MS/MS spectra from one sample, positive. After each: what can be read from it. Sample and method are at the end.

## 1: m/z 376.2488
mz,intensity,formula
79.0544,8,
81.0701,7,
93.0699,6,
107.0855,7,
136.1121,33,C9H14N+
164.1071,298,C10H14NO+
182.1176,135,C10H16NO2+
295.1178,6,
341.1228,6,
376.2487,999,C22H34NO4+ precursor
-> Ion formula C22H34NO4+; adduct and structure open. RT = 321 s

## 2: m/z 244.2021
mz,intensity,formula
152.1432,392,C10H18N+ (C2H8N2O2 lost)
170.1537,999,C10H20NO+ (C2H6N2O lost)
212.1755,250,C11H22N3O+ (CH4O lost)
244.2020,95,C12H26N3O2+ precursor
-> Ion formula C12H26N3O2+; adduct and structure open. RT = 339 s

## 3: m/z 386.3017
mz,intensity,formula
100.1120,999,C6H14N+
128.1069,779,C7H14NO+
156.1019,737,C8H14NO2+
255.2067,36,
259.2016,334,C13H27N2O3+
386.3013,21,C20H40N3O4+ precursor
-> Likely formula C20H39N3O4 ([M+H]+, ion C20H40N3O4+). Likely class: Carboxylic acids and derivatives. RT = 334 s

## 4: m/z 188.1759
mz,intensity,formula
75.0556,13,
86.0966,33,C5H12N+
87.0554,98,C3H7N2O+
97.1013,86,C7H13+ (C2H9N3O lost)
114.1278,504,C7H16N+ (C2H6N2O lost)
128.1070,21,C7H14NO+ (C2H8N2 lost)
128.1434,15,
139.1230,19,
146.1175,20,
146.1540,54,C8H20NO+ (CH2N2 lost)
156.1497,314,C8H18N3+ (CH4O lost)
171.1493,369,C9H19N2O+ (NH3 lost)
188.1758,999,C9H22N3O+ precursor
-> Likely formula C9H21N3O ([M+H]+, ion C9H22N3O+). RT = 320 s

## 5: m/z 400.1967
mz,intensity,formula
245.1173,218,
259.1329,254,C16H19O3+
273.1480,232,C17H21O3+
287.1274,261,C17H19O4+
291.1226,207,C16H19O5+
291.1586,196,C17H23O4+
301.1432,394,C18H21O4+ (CH9NO4 lost)
305.1382,300,C17H21O5+ (C2H9NO3 lost)
319.1175,178,C17H19O6+ (C2H11NO2 lost)
319.1538,529,C18H23O5+ (CH7NO3 lost)
323.1488,180,C17H23O6+ (C2H7NO2 lost)
329.1378,233,C19H21O5+ (H9NO3 lost)
333.1331,241,C18H21O6+ (CH9NO2 lost)
337.1273,220,C17H21O7+ (C2H9NO lost)
337.1646,414,C18H25O6+ (CH5NO2 lost)
347.1487,686,C19H23O6+ (2 H2O + NH3 lost)
347.1862,175,
351.1441,269,C18H23O7+ (CH7NO lost)
365.1216,268,
365.1594,999,C19H25O7+ (H2O + NH3 lost)
383.1319,200,
383.1699,446,C19H27O8+ (NH3 lost)
-> Likely formula C19H26O8 ([M+NH4]+, ion C19H30NO8+). RT = 340 s

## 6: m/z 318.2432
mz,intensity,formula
81.0701,27,C6H9+
95.0855,25,C7H11+
99.0441,44,C5H7O2+
107.0854,30,C8H11+
109.1012,30,C8H13+
127.0755,41,C7H11O2+
155.1067,28,C9H15O2+
161.1324,32,C12H17+
173.1323,44,C13H17+
189.1273,23,C13H17O+
201.1638,28,C15H21+
221.1537,47,C14H21O2+ (C6H11N lost)
223.0968,26,
229.1953,65,C17H25+ (C3H7NO2 lost)
241.1064,29,
251.0920,25,
255.1232,25,
269.1020,26,
283.1176,27,
289.2162,120,C19H29O2+ (CH3N lost)
300.1615,24,
318.2430,999,C20H32NO2+ precursor
-> Ion formula C20H32NO2+; adduct and structure open. RT = 327 s

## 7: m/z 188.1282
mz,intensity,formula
83.0858,23,C6H11+
86.0965,32,C5H12N+
88.1122,254,C5H14N+
90.0548,13,
97.1010,12,
100.0394,34,C4H6NO2+ (C5H12O lost)
101.0234,60,C4H5O3+ (C5H13N lost)
114.0915,68,C6H12NO+ (C3H6O2 lost)
114.1278,54,C7H16N+ (C2H2O3 lost)
118.0499,71,C4H8NO3+ (C5H10 lost)
119.0340,110,
128.1067,12,
132.1020,16,
156.1020,265,C8H14NO2+ (CH4O lost)
156.1496,30,
160.0755,12,
170.0600,32,
170.1170,21,C9H16NO2+ (H2O lost)
171.1491,38,
174.1125,505,C8H16NO3+ (CH2 lost)
188.1282,999,C9H18NO3+ precursor
-> Likely formula C9H17NO3 ([M+H]+, ion C9H18NO3+). RT = 325 s.
Possible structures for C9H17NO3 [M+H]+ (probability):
  methyl 3-(3-methylbutylamino)-3-oxopropanoate, COC(=O)CC(=O)NCCC(C)C: 11%
  not listed: 89%

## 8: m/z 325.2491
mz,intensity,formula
104.0706,132,C4H10NO2+
140.0706,67,C7H10NO2+
157.0973,218,C7H13N2O2+
161.0961,68,C11H13O+
172.0968,748,C8H14NO3+
173.0960,71,C12H13O+
189.1234,999,C8H17N2O3+
194.0811,73,
201.1257,71,
215.1065,70,
219.1011,72,
225.1603,68,C12H21N2O2+
233.1160,74,
257.1860,389,C13H25N2O3+ (C5H8 lost)
261.1123,82,
261.1483,64,
279.1228,87,
289.1431,88,
293.2224,108,C17H29N2O2+ (CH4O lost)
307.1190,79,
307.1540,114,
325.2492,757,C18H33N2O3+ precursor
-> Likely formula C18H32N2O3 ([M+H]+, ion C18H33N2O3+). RT = 321 s

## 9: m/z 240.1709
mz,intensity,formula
88.0506,56,
95.0855,45,C7H11+
104.0706,50,C4H10NO2+
107.0856,33,C8H11+
109.1013,62,C8H13+
121.1012,68,C9H13+
123.0804,231,C8H11O+
137.0960,63,C9H13O+
139.1117,29,C9H15O+
152.1434,445,C10H18N+ (C2H4N2O2 lost)
163.1118,129,C11H15O+ (CH7N3O lost)
165.0910,383,C10H13O2+ (C2H9N3 lost)
170.1539,673,C10H20NO+ (C2H2N2O lost)
177.1267,31,
181.1223,338,C11H17O2+ (CH5N3 lost)
195.1493,57,C11H19N2O+ (CH3NO lost)
205.1223,159,
208.0966,35,
212.1764,29,C11H22N3O+ (CO lost)
222.1615,84,
223.1329,355,
240.1713,999,C12H22N3O2+ precursor
-> Likely formula C12H21N3O2 ([M+H]+, ion C12H22N3O2+). RT = 325 s

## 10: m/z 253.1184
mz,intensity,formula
105.0698,7,
121.0760,7,
123.0803,8,
133.0758,31,C8H9N2+
134.0837,13,
145.0759,11,
147.0551,27,C8H7N2O+
151.0753,8,
161.0709,314,C9H9N2O+ (C3H8O3 lost)
175.1117,7,
189.0658,57,C10H9N2O2+ (C2H8O2 lost)
193.0973,107,C10H13N2O2+ (C2H4O2 lost)
193.1218,10,
194.1047,88,C10H14N2O2+•
217.1222,7,
221.0922,205,C11H13N2O3+ (CH4O lost)
235.1325,14,
253.1182,999,C12H17N2O4+ precursor
-> Likely formula C12H16N2O4 ([M+H]+, ion C12H17N2O4+). RT = 341 s.
Possible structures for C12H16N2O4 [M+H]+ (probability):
  methyl 3-[5-(3-methoxy-3-oxopropyl)pyrazin-2-yl]propanoate, COC(=O)CCc1cnc(CCC(=O)OC)cn1: 11%
  not listed: 89%

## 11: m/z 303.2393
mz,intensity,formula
84.0445,26,
102.0549,121,C4H8NO2+
116.0818,45,C4H10N3O+
128.1433,59,C8H18N+
144.0767,999,C5H10N3O2+
160.1696,30,
182.1539,28,
212.1644,70,C12H22NO2+ (C2H9N3O lost)
244.1907,87,C13H26NO3+ (CH5N3 lost)
285.1208,23,
285.1499,26,
286.2122,30,
303.2408,171,C14H31N4O3+ precursor
-> Tentative composition C14H31N4O3+. RT = 344 s

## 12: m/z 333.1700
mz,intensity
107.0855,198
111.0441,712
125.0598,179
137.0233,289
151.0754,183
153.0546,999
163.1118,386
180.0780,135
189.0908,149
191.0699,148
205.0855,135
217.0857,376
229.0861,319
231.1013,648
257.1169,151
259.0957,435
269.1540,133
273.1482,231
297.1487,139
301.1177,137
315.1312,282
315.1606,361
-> No annotation. RT = 328 s

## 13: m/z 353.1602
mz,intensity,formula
133.1012,322,C10H13+
135.0805,319,C9H11O+
159.1168,332,C12H15+
161.0961,333,C11H13O+
173.0962,416,C12H13O+
187.1120,405,C13H15O+
201.1273,344,C14H17O+
215.1065,390,C14H15O2+
217.1221,327,C14H17O2+
229.1223,557,C15H17O2+
243.1381,491,C16H19O2+
247.1326,351,C15H19O3+
257.1172,401,C16H17O3+ (C2H8O4 lost)
271.1329,512,C17H19O3+ (CH6O4 lost)
275.1282,416,C16H19O4+ (C2H6O3 lost)
289.1439,818,C17H21O4+ (CH2O2 + H2O lost)
299.1281,323,C18H19O4+ (3 H2O lost)
307.1545,563,C17H23O5+ (CH2O2 lost)
317.1388,681,C18H21O5+ (2 H2O lost)
335.1492,999,C18H23O6+ (H2O lost)
336.1484,403,
353.1602,890,C18H25O7+ precursor
-> Ion formula C18H25O7+; adduct and structure open. RT = 329 s

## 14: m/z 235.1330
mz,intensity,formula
81.0700,79,C6H9+
95.0855,47,C7H11+
105.0699,165,C8H9+
109.0647,113,C7H9O+
119.0491,55,C8H7O+
119.0855,55,C9H11+
123.0804,163,C8H11O+
133.0647,158,C9H9O+
137.0597,127,C8H9O2+ (C6H10O lost)
147.0804,52,C10H11O+ (C4H8O2 lost)
149.0597,112,
151.0754,229,C9H11O2+ (C5H8O lost)
157.1011,58,C12H13+ (C2H6O3 lost)
161.0597,103,C10H9O2+ (C4H10O lost)
171.1166,56,
175.0754,47,C11H11O2+ (C3H8O lost)
175.1115,95,
179.0702,999,C10H11O3+ (C4H8 lost)
189.1272,157,C13H17O+ (CH2O2 lost)
199.1116,191,C14H15O+ (2 H2O lost)
217.1223,703,C14H17O2+ (H2O lost)
235.1322,325,C14H19O3+ precursor
-> Level 3: related to the [M+H]+ ion of Alloalantolactone, C=C1C(=O)OC2CC3(C)CCCC(C)=C3CC12, with +O -CH2 (+1.9793 Da). Likely C14H18O3, observed as [M+H]+. The formula is firmer than the structure. RT = 343 s

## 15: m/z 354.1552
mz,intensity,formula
80.0496,271,C5H6N+
88.0393,566,C3H6NO2+
95.0854,427,C7H11+
102.0549,96,C4H8NO2+
119.0854,102,C9H11+
140.0704,151,C7H10NO2+
155.1065,127,C9H15O2+
157.1011,91,C12H13+
161.0959,111,C11H13O+
166.0861,166,C9H12NO2+
174.1275,68,C12H16N+
175.1116,184,C12H15O+
202.1223,292,C13H16NO+
203.1064,187,C13H15O2+
205.1222,127,C13H17O2+
207.1381,87,C13H19O2+
230.1173,131,C14H16NO2+
234.1487,219,C14H20NO2+
248.0916,68,C13H14NO4+
262.1436,290,C15H20NO3+ (C2H4O4 lost)
294.1698,999,
322.1646,102,
-> Ion formula C17H24NO7+; adduct and structure open. RT = 345 s

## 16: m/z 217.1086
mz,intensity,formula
121.1011,27,
125.0596,43,
129.0909,43,
139.1116,20,
157.0858,22,
157.1011,24,
171.1168,31,
172.0868,999,C10H10N3+ (CH3NO lost)
174.1023,22,
185.0799,25,
190.0973,210,C10H12N3O+ (HCN lost)
200.0820,20,
217.1080,942,C11H13N4O+ precursor
-> Likely formula C11H12N4O ([M+H]+, ion C11H13N4O+). RT = 341 s

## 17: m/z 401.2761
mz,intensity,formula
94.0652,18,C6H8N+
98.0713,54,C4H8N3+
99.0553,26,C4H7N2O+
110.0713,27,C5H8N3+
112.0869,31,C5H10N3+
128.0818,300,C5H10N3O+
152.0817,43,C7H10N3O+
163.1231,23,C10H15N2+
164.1069,72,C10H14NO+
165.0910,18,C10H13O2+
181.1338,17,C10H17N2O+
220.1445,42,C12H18N3O+
237.1713,22,C12H21N4O+
238.1550,97,C12H20N3O2+
277.1899,17,
278.1745,31,C16H24NO3+
320.1966,22,C17H26N3O3+ (C2H11NO2 lost)
351.2393,19,C18H31N4O3+ (CH6O2 lost)
366.1627,19,
369.2496,398,C18H33N4O4+ (CH4O lost)
383.2653,24,C19H35N4O4+ (H2O lost)
401.2766,999,C19H37N4O5+ precursor
-> Likely formula C19H36N4O5 ([M+H]+, ion C19H37N4O5+). RT = 345 s

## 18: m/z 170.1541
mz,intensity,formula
79.0544,30,
81.0701,32,
82.0652,30,
93.0699,56,C7H9+ (C3H11NO lost)
96.0808,37,
107.0855,33,
109.1012,102,C8H13+ (C2H7NO lost)
110.0965,83,C7H12N+ (C3H8O lost)
110.1046,24,
112.0839,31,
124.1121,42,C8H14N+ (C2H6O lost)
126.1276,21,
128.1150,32,
152.1434,999,C10H18N+ (H2O lost)
170.1539,399,C10H20NO+ precursor
-> Ion formula C10H20NO+; adduct and structure open. RT = 333 s

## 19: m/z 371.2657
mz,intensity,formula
86.0714,15,C3H8N3+
96.0443,13,
98.0714,30,C4H8N3+
112.0871,12,
128.0818,174,C5H10N3O+
148.1119,13,
152.0819,41,C7H10N3O+
164.1069,22,C10H14NO+
170.0925,17,C7H12N3O2+
193.1344,28,C11H17N2O+
211.1444,19,C11H19N2O2+
220.1450,15,
222.1601,14,
238.1551,38,C12H20N3O2+
239.1867,50,C12H23N4O+
262.1793,13,
267.1815,31,C13H23N4O2+
285.1923,343,C13H25N4O3+ (C5H10O lost)
336.1520,20,
353.2545,109,C18H33N4O3+ (H2O lost)
354.1620,15,
371.2660,999,C18H35N4O4+ precursor
-> Tentative composition C18H35N4O4+. RT = 320 s

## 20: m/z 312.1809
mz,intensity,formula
80.0497,398,C5H6N+
94.0652,88,C6H8N+
95.0856,428,C7H11+
119.0855,87,C9H11+
140.0705,163,C7H10NO2+
145.1012,127,C11H13+
146.0963,64,C10H12N+
155.1067,85,C9H15O2+
166.0862,102,C9H12NO2+
173.0961,97,
174.1275,72,C12H16N+
177.0911,94,C11H13O2+
191.1066,91,C12H15O2+
202.1225,252,C13H16NO+
205.1223,172,C13H17O2+
217.1222,65,C14H17O2+ (C2H9NO3 lost)
230.1177,67,C14H16NO2+ (C2H10O3 lost)
234.1488,157,C14H20NO2+ (C2H6O3 lost)
262.1437,164,C15H20NO3+ (CH6O2 lost)
277.1433,113,C16H21O4+ (H2O + NH3 lost)
294.1701,999,C16H24NO4+ (H2O lost)
295.1538,85,C16H23O5+ (NH3 lost)
-> Level 4: C16H26NO5+. RT = 337 s

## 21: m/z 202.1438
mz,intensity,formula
79.0544,49,C6H7+
81.0701,27,
83.0857,98,C6H11+
86.0965,38,
93.0700,40,C7H9+
97.1012,290,C7H13+
107.0855,264,C8H11+ (C2H9NO3 lost)
124.1121,78,C8H14N+ (C2H6O3 lost)
125.0961,450,C8H13O+ (C2H7NO2 lost)
135.0804,223,C9H11O+ (CH9NO2 lost)
142.1227,131,C8H16NO+ (C2H4O2 lost)
152.1068,69,C9H14NO+ (CH6O2 lost)
153.0910,182,C9H13O2+ (CH7NO lost)
157.1222,21,
170.1176,999,C9H16NO2+ (CH4O lost)
171.1015,36,
-> Ion formula C10H20NO3+; adduct and structure open. Likely class: Fatty Acyls. RT = 338 s

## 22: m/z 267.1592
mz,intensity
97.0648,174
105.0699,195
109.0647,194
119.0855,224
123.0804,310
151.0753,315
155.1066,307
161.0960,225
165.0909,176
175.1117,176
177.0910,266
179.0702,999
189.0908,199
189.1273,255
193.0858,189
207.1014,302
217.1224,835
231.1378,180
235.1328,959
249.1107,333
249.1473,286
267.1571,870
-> No confident match or formula. RT = 343 s

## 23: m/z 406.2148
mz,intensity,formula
79.0544,26,
91.0543,100,C7H7+
93.0700,49,C7H9+
95.0855,36,C7H11+
113.0152,56,C6H6Cl+
119.0855,150,C9H11+
124.0394,16,
126.0549,18,
127.0309,37,C7H8Cl+
136.1121,55,C9H14N+
152.0706,23,
155.0617,29,
188.1432,49,C13H18N+
216.1384,90,C14H18NO+
232.1331,28,
234.1489,40,C14H20NO2+
280.1099,27,
306.1256,41,C17H21ClNO2+
352.2274,18,
388.2041,810,C23H31ClNO2+ (H2O lost)
406.2148,999,C23H33ClNO3+ precursor
-> Likely formula C23H32ClNO3 ([M+H]+, ion C23H33ClNO3+). RT = 336 s.
Possible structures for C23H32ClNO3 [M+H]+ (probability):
  halichlorine, CC1C=CC(O)C=C(Cl)CCOC(=O)C2=CCC3CCCC4(CCCC14)N3C2: 19%
  not listed: 81%

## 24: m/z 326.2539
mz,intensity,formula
99.0805,55,C6H11O+
115.0754,70,C6H11O2+
117.0910,999,C6H13O2+
175.1330,253,C9H19O3+
182.1537,69,
196.0967,55,
203.1066,58,
217.1228,66,
231.1019,60,
233.1748,58,C12H25O4+ (C3H11NO2 lost)
245.1174,122,
249.1121,59,
263.1278,155,
273.1165,85,
273.1520,61,
291.1276,213,
291.1631,85,
294.1389,72,
308.1575,77,
309.1386,284,
309.1734,79,
309.2271,378,C15H33O6+ (NH3 lost)
-> Likely formula C15H32O6 ([M+NH4]+, ion C15H36NO6+). Likely class: Organooxygen compounds. RT = 333 s

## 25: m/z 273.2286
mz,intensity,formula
86.0964,23,
98.0600,66,C5H8NO+
111.1167,83,C8H15+
114.0661,967,C4H8N3O+
128.1432,589,C8H18N+
130.0862,35,
131.0898,26,
143.1430,31,
160.1695,72,C9H22NO+
182.1537,936,C11H20NO+ (C2H9N3O lost)
213.1311,47,
214.1800,519,C12H24NO2+ (CH5N3 lost)
224.1756,271,C12H22N3O+ (CH7NO lost)
241.1262,92,
256.2018,51,C13H26N3O2+ (NH3 lost)
273.2283,999,C13H29N4O2+ precursor
-> Likely formula C13H28N4O2 ([M+H]+, ion C13H29N4O2+). RT = 339 s

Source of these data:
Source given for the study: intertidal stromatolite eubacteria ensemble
Instrument: Q Exactive
Preparation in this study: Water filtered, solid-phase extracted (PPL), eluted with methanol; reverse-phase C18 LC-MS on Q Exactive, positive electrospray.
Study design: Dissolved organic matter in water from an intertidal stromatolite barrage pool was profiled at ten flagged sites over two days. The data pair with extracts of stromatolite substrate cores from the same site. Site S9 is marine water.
Sample metadata: method: C18 reverse phase, positive ESI, Q Exactive; material: pool water (dissolved organic matter); setting: marine water; site: S9
Data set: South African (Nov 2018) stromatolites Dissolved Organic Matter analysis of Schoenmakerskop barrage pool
